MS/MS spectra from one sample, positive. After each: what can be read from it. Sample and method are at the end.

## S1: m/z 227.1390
70.0651:17[C4H8N+] 82.0651:13[C5H8N+] 84.0443:10[C4H6NO+] 84.0807:100[C5H10N+] 116.0704:6[C5H10NO2+] 181.0967:5[C9H13N2O2+ loss of C2H6O] 181.1334:5[C10H17N2O+ loss of CH2O2] 209.0920:10 210.1318:6 227.1381:40[C11H19N2O3+ precursor]
What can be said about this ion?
Likely formula C11H18N2O3 ([M+H]+, ion C11H19N2O3+). Likely class: Carboxylic acids and derivatives. Estimated probability 0.92. Retention time: 1.1 min.
Candidates for C11H18N2O3 [M+H]+, with the chance of each: 1-(piperidine-2-carbonyl)pyrrolidine-2-carboxylic acid, O=C(O)C1CCCN1C(=O)C1CCCCN1 15%; other 85%

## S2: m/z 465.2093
70.0651:100[C4H8N+] 84.0806:17[C5H10N+] 95.0601:9[C5H7N2+] 110.0712:33[C5H8N3+] 116.0705:26[C5H10NO2+] 156.0766:34[C6H10N3O2+] 164.0816:17[C8H10N3O+] 213.1231:91[C10H17N2O3+] 225.0977:12[C9H13N4O3+] 465.2060:26[C20H29N6O7+ precursor]
What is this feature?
Likely formula C20H28N6O7 ([M+H]+, ion C20H29N6O7+). Estimated probability 0.99. Retention time: 1.1 min.
Candidates for C20H28N6O7 [M+H]+, with the chance of each: NC(CC(=O)O)C(=O)NC(Cc1cnc[nH]1)C(=O)N1CCCC1C(=O)N1CCCC1C(=O)O (in silico) 22%; other 78%

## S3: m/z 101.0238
55.0181:54[C3H3O+ loss of CH2O2] 55.0544:7 73.0283:100[C3H5O2+ loss of CO] 101.0232:17[C4H5O3+ precursor]
Identity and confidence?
The ion is C4H5O3+. Estimated probability 1.00. Retention time: 1.1 min.
Candidates for C4H6O4 [M+H-H2O]+, with the chance of each: Succinic acid, O=C(O)CCC(=O)O 30%; Methylmalonic acid, CC(C(=O)O)C(=O)O 6%; other 64%

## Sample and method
Source: Mus musculus
MS platform: Q Exactive
Material: feces
Strain: C57BL/6J
Method: Q Exactive
Dataset: Hyperglycemic Gut Antibiotic Resilience
Keywords: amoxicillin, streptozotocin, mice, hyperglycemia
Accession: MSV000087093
